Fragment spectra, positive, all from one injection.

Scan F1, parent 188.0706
188.071 -> I=34 = precursor
173.081 -> I=7
170.060 -> I=6 = C11H8NO+
147.117 -> I=7
147.063 -> I=12
146.060 -> I=100 = C9H8NO+
144.081 -> I=19 = C10H10N+
137.060 -> I=6
121.966 -> I=19
118.065 -> I=21 = C8H8N+
Annotation: The ion is C11H10NO2+. It comes off at 76 s.

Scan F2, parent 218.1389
194.946 -> I=8
184.105 -> I=13
183.102 -> I=100 = C10H15O3+
165.091 -> I=22 = C10H13O2+
155.106 -> I=13 = C9H15O2+
141.093 -> I=6
127.075 -> I=7 = C7H11O2+
123.081 -> I=7
100.112 -> I=8
99.044 -> I=28 = C5H7O2+
Annotation: C10H20NO4+; most likely C10H16O4 as [M+NH4]+. No structure assigned. It comes off at 84 s.
Structure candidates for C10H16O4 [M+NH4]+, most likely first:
- 18% 6,9-dioxo-decanoic acid, CC(=O)CCC(=O)CCCCC(=O)O
- 82% something else

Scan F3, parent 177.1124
147.044 -> I=6
142.095 -> I=8
141.091 -> I=85 = C8H13O2+
123.081 -> I=10
119.049 -> I=18
98.069 -> I=9
97.065 -> I=100 = C6H9O+
95.086 -> I=8 = C7H11+
91.055 -> I=5 = C7H7+
81.071 -> I=7 = C6H9+
Annotation: C8H17O4+; most likely C8H16O4 as [M+H]+. No structure assigned. It comes off at 49 s.
Structure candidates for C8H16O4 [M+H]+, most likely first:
- 18% CC(O)C1(O)CCC(O)OC1C (in silico)
- 4% 2,3-Dihydropyrenophorolic acid, CC(O)CCC(O)CCC(=O)O
- 78% something else

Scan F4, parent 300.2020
284.178 -> I=10
283.175 -> I=53 = C12H27O7+
239.153 -> I=4
195.123 -> I=4
177.112 -> I=19
134.089 -> I=4
133.086 -> I=61 = C6H13O3+ (*CCOCCOCCO)
90.063 -> I=5
89.060 -> I=100 = C4H9O2+ (*CCOCCO)
86.097 -> I=5
Annotation: C12H26O7, seen as [M+NH4]+; assigned to Hexaethylene glycol, OCCOCCOCCOCCOCCOCCO. Class: Organooxygen compounds. It comes off at 81 s.
Structure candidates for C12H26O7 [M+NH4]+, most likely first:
- 93% Hexaethylene glycol, OCCOCCOCCOCCOCCOCCO
- 7% something else

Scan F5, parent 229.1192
229.120 -> I=19 = precursor
184.116 -> I=12
183.113 -> I=100 = C9H15N2O2+
169.086 -> I=21
167.070 -> I=11
151.075 -> I=13
118.086 -> I=59 = C5H12NO2+
116.071 -> I=49 = C5H10NO2+
86.097 -> I=77 = C5H12N+
84.045 -> I=65 = C4H6NO+
Annotation: C10H16N2O4, [M+H]+: Pyroglutamylvaline or an isomer (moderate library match). C1(=O)CCC(C(=O)NC(C(=O)O)C(C)C)N1. Class: Organic acids and derivatives / Carboxylic acids and derivatives. It comes off at 44 s.

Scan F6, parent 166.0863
149.096 -> I=7
149.060 -> I=17 = C9H9O2+
125.060 -> I=18 = C7H9O2+
121.084 -> I=10
121.065 -> I=9 = C8H9O+
120.081 -> I=100 = C8H10N+
118.047 -> I=10
109.065 -> I=14 = C7H9O+
107.086 -> I=11 = C8H11+
84.960 -> I=14
Annotation: C9H12NO2+; most likely C9H11NO2 as [M+H]+. No structure assigned. It comes off at 62 s.
Structure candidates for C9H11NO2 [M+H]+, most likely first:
- 46% Phenylalanine, NC(Cc1ccccc1)C(=O)O
- 54% something else

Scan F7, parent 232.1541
232.157 -> I=8
188.121 -> I=18
185.165 -> I=4
132.104 -> I=6
132.029 -> I=5 = C4H6NO4+
95.061 -> I=7
94.066 -> I=9 = C6H8N+
87.101 -> I=13
86.097 -> I=100 = C5H12N+
85.029 -> I=23 = C4H5O2+
Annotation: The ion is C11H22NO4+. It comes off at 47 s.

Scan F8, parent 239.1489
239.148 -> I=10 = precursor
195.123 -> I=9 = C8H19O5+
177.112 -> I=5 = C8H17O4+
151.096 -> I=4 = C6H15O4+
134.089 -> I=3
133.086 -> I=45 = C6H13O3+
107.071 -> I=2
99.044 -> I=2
90.064 -> I=5
89.060 -> I=100 = C4H9O2+
Annotation: The ion is C10H23O6+. Class: Organooxygen compounds. Possibly formed in the source. It comes off at 50 s.

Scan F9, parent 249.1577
249.158 -> I=24 = precursor
191.068 -> I=8
183.099 -> I=6
152.032 -> I=11
143.106 -> I=6 = C8H15O2+
137.077 -> I=8
136.073 -> I=100 = C6H11NNaO+
125.096 -> I=13
107.086 -> I=11 = C8H11+
83.050 -> I=4
Annotation: The ion is C12H22N2NaO2+. It comes off at 63 s.

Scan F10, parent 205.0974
189.074 -> I=15
188.070 -> I=100 = C11H10NO2+
170.060 -> I=4 = C11H8NO+
159.092 -> I=8 = C10H11N2+
147.063 -> I=8
146.060 -> I=70 = C9H8NO+
145.084 -> I=1
144.081 -> I=11 = C10H10N+
132.081 -> I=4 = C9H10N+
118.065 -> I=8 = C8H8N+
Annotation: C11H12N2O2, seen as [M+H]+. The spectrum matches Tryptophan, NC(Cc1c[nH]c2ccccc12)C(=O)O (MSI level 2). The spectrum does not separate it from O=C(O)CNCc1c[nH]c2ccccc12. Class: Organoheterocyclic compounds > Indoles and derivatives. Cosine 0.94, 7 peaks. It comes off at 70 s.

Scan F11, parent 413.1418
413.141 -> I=100 = precursor
282.147 -> I=1
251.089 -> I=14 = C11H16NaO5+
250.081 -> I=7 = C11H15NaO5+•
189.055 -> I=3 = C11H9O3+
185.045 -> I=4 = C8H9O5+
183.101 -> I=3 = C10H15O3+
163.041 -> I=2
143.109 -> I=1
140.068 -> I=13
Annotation: C17H26NaO10+; most likely C17H26O10 as [M+Na]+. No structure assigned. It comes off at 54 s.
Structure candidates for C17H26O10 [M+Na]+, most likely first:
- 48% COc1cc(CC(O)CO)cc(OC)c1OC1OC(CO)C(O)C(O)C1O
- 52% something else

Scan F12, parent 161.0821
161.082 -> I=100 = precursor
134.071 -> I=18 = C7H8N3+
121.064 -> I=26 = C6H7N3+•
120.056 -> I=82 = C6H6N3+
119.061 -> I=17 = C7H7N2+
105.034 -> I=10
96.045 -> I=21
95.061 -> I=17 = C5H7N2+
93.045 -> I=53 = C5H5N2+
79.030 -> I=11 = C4H3N2+
Annotation: The ion is C8H9N4+. It comes off at 26 s.

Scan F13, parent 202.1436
202.144 -> I=30 = precursor
184.133 -> I=94 = C10H18NO2+
129.055 -> I=29 = C6H9O3+
111.044 -> I=39 = C6H7O2+
109.065 -> I=26 = C7H9O+
101.060 -> I=33 = C5H9O2+
99.044 -> I=50 = C5H7O2+
87.045 -> I=32 = C4H7O2+
86.097 -> I=33 = C5H12N+
86.061 -> I=100 = C4H8NO+
Annotation: C10H20NO3+; most likely C10H19NO3 as [M+H]+. No structure assigned. It comes off at 48 s.

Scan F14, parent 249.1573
249.158 -> I=26 = precursor
191.069 -> I=8
185.119 -> I=3
161.013 -> I=4
137.077 -> I=8
136.073 -> I=100 = C6H11NNaO+
111.081 -> I=7 = C7H11O+
109.065 -> I=6 = C7H9O+
107.087 -> I=4
93.071 -> I=3
Annotation: The ion is C12H22N2NaO2+. It comes off at 69 s.

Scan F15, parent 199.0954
199.094 -> I=27 = precursor
181.086 -> I=100 = C10H13O3+
153.091 -> I=18 = C9H13O2+
141.091 -> I=24 = C8H13O2+
140.047 -> I=27 = C7H8O3+•
135.080 -> I=22 = C9H11O+
121.065 -> I=21 = C8H9O+
99.044 -> I=18 = C5H7O2+
95.050 -> I=45 = C6H7O+
93.070 -> I=25 = C7H9+
Annotation: The ion is C10H15O4+. It comes off at 74 s.

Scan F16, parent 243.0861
243.085 -> I=20 = precursor
225.079 -> I=18
207.065 -> I=28 = C11H11O4+
193.049 -> I=27 = C10H9O4+
181.049 -> I=65 = C9H9O4+
165.055 -> I=20 = C9H9O3+
155.070 -> I=100 = C8H11O3+
140.047 -> I=57 = C7H8O3+•
123.044 -> I=20 = C7H7O2+
95.050 -> I=21 = C6H7O+
Annotation: C11H15O6+ fits the precursor and fragments; [M+H]+ of C11H14O6. Structure not assigned. It comes off at 81 s.

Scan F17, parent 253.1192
253.118 -> I=58 = precursor
235.108 -> I=16 = C12H15N2O3+
207.113 -> I=25 = C11H15N2O2+
193.083 -> I=12
167.090 -> I=11
166.086 -> I=100 = C9H12NO2+
162.091 -> I=4 = C10H12NO+
121.084 -> I=7
121.040 -> I=4
120.081 -> I=69 = C8H10N+
Annotation: [M+H]+ of C12H16N2O4. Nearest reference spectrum Ser-phe, NC(CO)C(=O)NC(Cc1ccccc1)C(=O)O; the fit is partial, so an isomer is as likely. It comes off at 56 s.

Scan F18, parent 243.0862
243.089 -> I=31 = precursor
215.059 -> I=29
207.065 -> I=33 = C11H11O4+
193.049 -> I=31 = C10H9O4+
181.049 -> I=67 = C9H9O4+
165.055 -> I=25 = C9H9O3+
155.070 -> I=100 = C8H11O3+
140.047 -> I=57 = C7H8O3+•
102.092 -> I=28
95.050 -> I=32 = C6H7O+
Annotation: Ion C11H15O6+; neutral C11H14O6, RDBE 5; structure open. It comes off at 75 s.

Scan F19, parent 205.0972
205.097 -> I=2 = precursor
189.074 -> I=15
188.070 -> I=100 = C11H10NO2+
170.060 -> I=4 = C11H8NO+
159.091 -> I=8 = C10H11N2+
147.063 -> I=8
146.060 -> I=67 = C9H8NO+
144.081 -> I=11 = C10H10N+
132.081 -> I=4 = C9H10N+
118.065 -> I=7 = C8H8N+
Annotation: [M+H]+, C11H12N2O2, NC(Cc1c[nH]c2ccccc12)C(=O)O, Tryptophan [level 2] Alternative with the same formula: O=C(O)CNCc1c[nH]c2ccccc12. Class: Indoles and derivatives. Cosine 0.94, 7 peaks. It comes off at 64 s.

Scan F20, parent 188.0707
188.070 -> I=36 = precursor
147.063 -> I=11
146.060 -> I=100 = C9H8NO+
144.081 -> I=20 = C10H10N+
141.091 -> I=11
126.091 -> I=41
121.966 -> I=18
118.065 -> I=21 = C8H8N+
86.097 -> I=11
81.070 -> I=16
Annotation: The ion is C11H10NO2+. It comes off at 53 s.

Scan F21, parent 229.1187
229.118 -> I=15 = precursor
184.116 -> I=12
183.113 -> I=100 = C9H15N2O2+
169.086 -> I=11
151.075 -> I=9
138.091 -> I=8 = C8H12NO+
118.086 -> I=59 = C5H12NO2+
116.071 -> I=60 = C5H10NO2+
86.097 -> I=39 = C5H12N+
84.045 -> I=63 = C4H6NO+
Annotation: Level 3: C10H16N2O4 | [M+H]+ | Pyroglutamylvaline or isomer | CC(C)C(NC(=O)C1CCC(=O)N1)C(=O)O. Compound class: Organic acids and derivatives / Carboxylic acids and derivatives. It comes off at 61 s.

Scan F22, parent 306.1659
288.155 -> I=14 = C12H22N3O5+
219.134 -> I=44 = C9H19N2O4+
175.071 -> I=96 = C6H11N2O4+
173.129 -> I=16 = C8H17N2O2+
147.076 -> I=100 = C5H11N2O3+
132.102 -> I=63 = C6H14NO2+
129.066 -> I=37 = C5H9N2O2+
102.055 -> I=39 = C4H8NO2+
86.097 -> I=59 = C5H12N+
84.045 -> I=13 = C4H6NO+
Annotation: C12H24N3O6+; most likely C12H23N3O6 as [M+H]+. No structure assigned. Class: Polypeptides. It comes off at 46 s.
Structure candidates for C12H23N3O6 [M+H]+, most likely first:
- 49% Ser-Ser-Leu, CC(C)CC(NC(=O)C(CO)NC(=O)C(N)CO)C(=O)O
- 10% Ser-Ser-Ile, CCC(C)C(NC(=O)C(CO)NC(=O)C(N)CO)C(=O)O
- 41% something else

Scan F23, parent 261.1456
244.118 -> I=17 = C11H18NO5+
198.112 -> I=19 = C10H16NO3+
142.050 -> I=4 = C6H8NO3+
133.106 -> I=6
132.102 -> I=83 = C6H14NO2+
130.050 -> I=16 = C5H8NO3+
87.100 -> I=6
86.097 -> I=100 = C5H12N+
86.061 -> I=3 = C4H8NO+
84.045 -> I=33 = C4H6NO+
Annotation: [M+H]+ of gamma-Glutamylleucine (C11H20N2O5); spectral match. CC(C)CC(N=C(O)CCC(N)C(=O)O)C(=O)O Isomers are not excluded. It comes off at 75 s.

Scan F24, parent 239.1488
239.148 -> I=11 = precursor
216.054 -> I=10
179.119 -> I=6
179.070 -> I=5
163.039 -> I=5
136.112 -> I=18
133.086 -> I=43 = C6H13O3+
119.086 -> I=12 = C9H11+
90.064 -> I=5
89.060 -> I=100 = C4H9O2+
Annotation: The ion is C10H23O6+. Possibly formed in the source. It comes off at 67 s.

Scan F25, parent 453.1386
291.086 -> I=17 = C15H15O6+
273.079 -> I=6
165.057 -> I=19
163.039 -> I=11 = C9H7O3+
147.046 -> I=11
140.070 -> I=8
140.044 -> I=9
139.039 -> I=100 = C7H7O3+
123.044 -> I=46 = C7H7O2+
85.029 -> I=16 = C4H5O2+
Annotation: C21H25O11+; most likely C21H24O11 as [M+H]+. No structure assigned. It comes off at 82 s.
Structure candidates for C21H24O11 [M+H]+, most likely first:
- 50% Catechin 7-O-glucopyranoside, OCC1OC(Oc2cc(O)c3c(c2)OC(c2ccc(O)c(O)c2)C(O)C3)C(O)C(O)C1O
- 17% Catechin-5-O-glucoside, OCC1OC(Oc2cc(O)cc3c2CC(O)C(c2ccc(O)c(O)c2)O3)C(O)C(O)C1O
- 7% Catechin 4'-O-glucopyranoside, OCC1OC(Oc2ccc(C3Oc4cc(O)cc(O)c4CC3O)cc2O)C(O)C(O)C1O
- 5% Catechin 3'-glucoside, OCC1OC(Oc2cc(C3Oc4cc(O)cc(O)c4CC3O)ccc2O)C(O)C(O)C1O
- 21% something else

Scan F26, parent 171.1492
171.149 -> I=100 = precursor
139.041 -> I=12
125.097 -> I=4
111.044 -> I=7
97.102 -> I=6 = C7H13+
97.066 -> I=2
89.071 -> I=64 = C3H9N2O+
87.056 -> I=3 = C3H7N2O+
83.086 -> I=15 = C6H11+
81.071 -> I=3
Annotation: C9H19N2O+; most likely C9H18N2O as [M+H]+. No structure assigned. It comes off at 29 s.
Structure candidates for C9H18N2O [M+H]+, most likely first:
- 25% 3-Cyclohexyl-1,1-dimethylurea, CN(C)C(=O)NC1CCCCC1
- 5% 1-Cyclohexyl-3-ethylurea, CCNC(=O)NC1CCCCC1
- 70% something else

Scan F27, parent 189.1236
189.123 -> I=6 = precursor
144.121 -> I=5
143.118 -> I=62 = C7H15N2O+
132.102 -> I=69 = C6H14NO2+
121.966 -> I=18
105.963 -> I=6
87.100 -> I=6
87.045 -> I=5 = C4H7O2+
86.097 -> I=100 = C5H12N+
75.056 -> I=8 = C2H7N2O+
Annotation: C8H17N2O3+; most likely C8H16N2O3 as [M+H]+. No structure assigned. Class: Carboxylic acids and derivatives. It comes off at 38 s.
Structure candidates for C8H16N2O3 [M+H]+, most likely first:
- 21% Gly-Leu, CC(C)CC(NC(=O)CN)C(=O)O
- 16% Gly-Ile, CCC(C)C(NC(=O)CN)C(=O)O
- 63% something else

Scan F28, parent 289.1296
289.129 -> I=100 = precursor
272.160 -> I=18
257.111 -> I=15
231.084 -> I=12
230.081 -> I=61 = C13H12NO3+
212.070 -> I=13 = C13H10NO2+
173.128 -> I=21
139.039 -> I=20 = C7H7O3+
123.044 -> I=10 = C7H7O2+
86.097 -> I=40 = C5H12N+
Annotation: The ion is C14H17N4O3+. It comes off at 40 s.

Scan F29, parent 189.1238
148.097 -> I=9 = C6H14NO3+
144.102 -> I=42 = C7H14NO2+
143.118 -> I=29 = C7H15N2O+
132.102 -> I=21 = C6H14NO2+
121.966 -> I=21
105.963 -> I=9
102.092 -> I=23 = C5H12NO+
86.097 -> I=100 = C5H12N+
85.065 -> I=15 = C5H9O+
84.081 -> I=15 = C5H10N+
Annotation: C8H17N2O3+; most likely C8H16N2O3 as [M+H]+. No structure assigned. Class: Carboxylic acids and derivatives. It comes off at 32 s.
Structure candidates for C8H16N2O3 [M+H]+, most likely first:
- 27% Gly-Leu, CC(C)CC(NC(=O)CN)C(=O)O
- 15% Gly-Ile, CCC(C)C(NC(=O)CN)C(=O)O
- 58% something else

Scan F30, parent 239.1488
239.149 -> I=10 = precursor
195.123 -> I=11 = C8H19O5+
180.100 -> I=6
179.068 -> I=5
177.112 -> I=5 = C8H17O4+
151.096 -> I=4 = C6H15O4+
134.089 -> I=4
133.086 -> I=46 = C6H13O3+
90.063 -> I=6
89.060 -> I=100 = C4H9O2+
Annotation: The ion is C10H23O6+. Class: Organooxygen compounds. Possibly formed in the source. It comes off at 44 s.

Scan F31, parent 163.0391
163.039 -> I=100 = precursor
145.028 -> I=37 = C9H5O2+
139.982 -> I=44
135.044 -> I=55 = C8H7O2+
131.049 -> I=7
117.034 -> I=18 = C8H5O+
116.966 -> I=19
105.034 -> I=11 = C7H5O+
89.039 -> I=11 = C7H5+
80.946 -> I=7
Annotation: The ion is C9H7O3+. Possibly formed in the source. It comes off at 41 s.

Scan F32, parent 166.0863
166.086 -> I=5 = precursor
149.060 -> I=2
131.049 -> I=3
125.060 -> I=2
121.084 -> I=11
120.081 -> I=100 = C8H10N+
109.065 -> I=2
107.049 -> I=2
103.054 -> I=3
84.960 -> I=2
Annotation: The ion is C9H12NO2+. Class: Carboxylic acids and derivatives. It comes off at 49 s.

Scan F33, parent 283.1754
283.176 -> I=6 = precursor
265.141 -> I=4
239.149 -> I=5 = C10H23O6+
225.109 -> I=3
177.112 -> I=10 = C8H17O4+ (*CCOCCOCCOCCO)
134.089 -> I=4
133.086 -> I=47 = C6H13O3+ (*CCOCCOCCO)
90.064 -> I=5
89.060 -> I=100 = C4H9O2+ (*CCOCCO)
87.044 -> I=2 = C4H7O2+
Annotation: Neutral formula C12H26O7 ([M+H]+); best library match Hexaethylene glycol, SMILES OCCOCCOCCOCCOCCOCCO. Regioisomers cannot be ruled out by MS2. Compound class: Organooxygen compounds. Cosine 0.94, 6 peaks. It comes off at 85 s.

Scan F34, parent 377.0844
377.084 -> I=100 = precursor
359.073 -> I=11 = C16H16NaO8+
216.056 -> I=5
215.052 -> I=61 = C7H12NaO6+
199.096 -> I=10
197.042 -> I=14 = C7H10NaO5+
185.021 -> I=25 = C9H6NaO3+
181.086 -> I=18
164.042 -> I=5
163.039 -> I=49 = C9H7O3+
Annotation: Formula C16H18O9, ion [M+Na]+. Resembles Chlorogenic Acid (O=C(C=Cc1ccc(O)c(O)c1)OC1CC(O)(C(=O)O)CC(O)C1O) but not peak for peak; possibly an isomer. Could also be Cryptochlorogenic acid (O=C(C=Cc1ccc(O)c(O)c1)OC1C(O)CC(O)(C(=O)O)CC1O). Compound class: Organic oxygen compounds / Organooxygen compounds. It comes off at 70 s.

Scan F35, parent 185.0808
185.081 -> I=32 = precursor
171.063 -> I=12
170.057 -> I=100 = C8H10O4+•
154.063 -> I=21 = C8H10O3+•
153.055 -> I=66 = C8H9O3+
125.060 -> I=34 = C7H9O2+
111.118 -> I=12
97.102 -> I=34 = C7H13+
88.022 -> I=20
83.086 -> I=40 = C6H11+
Annotation: C9H13O4+; most likely C9H12O4 as [M+H]+. No structure assigned. Class: Phenols. It comes off at 26 s.

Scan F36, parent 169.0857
169.088 -> I=47
151.075 -> I=64 = C9H11O2+
141.055 -> I=67 = C7H9O3+
133.065 -> I=50 = C9H9O+
125.060 -> I=45 = C7H9O2+
123.081 -> I=91
111.044 -> I=46 = C6H7O2+
109.065 -> I=100 = C7H9O+
95.086 -> I=50 = C7H11+
81.070 -> I=52 = C6H9+
Annotation: The ion is C9H13O3+. It comes off at 71 s.

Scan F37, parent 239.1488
239.148 -> I=10 = precursor
195.123 -> I=3
177.112 -> I=5 = C8H17O4+
151.096 -> I=4
134.089 -> I=3
133.086 -> I=43 = C6H13O3+
107.071 -> I=3
90.063 -> I=5
89.060 -> I=100 = C4H9O2+
87.045 -> I=1
Annotation: The ion is C10H23O6+. Class: Organooxygen compounds. Possibly formed in the source. It comes off at 61 s.

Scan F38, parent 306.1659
288.155 -> I=14 = C12H22N3O5+
219.134 -> I=46 = C9H19N2O4+
175.071 -> I=94 = C6H11N2O4+
173.128 -> I=15 = C8H17N2O2+
147.076 -> I=100 = C5H11N2O3+
132.102 -> I=62 = C6H14NO2+
129.066 -> I=40 = C5H9N2O2+
102.055 -> I=40 = C4H8NO2+
86.097 -> I=58 = C5H12N+
84.045 -> I=12 = C4H6NO+
Annotation: C12H24N3O6+; most likely C12H23N3O6 as [M+H]+. No structure assigned. Class: Polypeptides. It comes off at 40 s.
Structure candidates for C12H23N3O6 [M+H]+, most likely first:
- 49% Ser-Ser-Leu, CC(C)CC(NC(=O)C(CO)NC(=O)C(N)CO)C(=O)O
- 10% Ser-Ser-Ile, CCC(C)C(NC(=O)C(CO)NC(=O)C(N)CO)C(=O)O
- 41% something else

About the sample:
Listed for the study as a whole: Homo sapiens, environmental samples
Instrument: Orbitrap (Q-Exactive)
Preparation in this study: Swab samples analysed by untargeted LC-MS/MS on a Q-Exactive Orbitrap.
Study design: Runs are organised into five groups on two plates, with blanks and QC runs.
Material: swab
Repository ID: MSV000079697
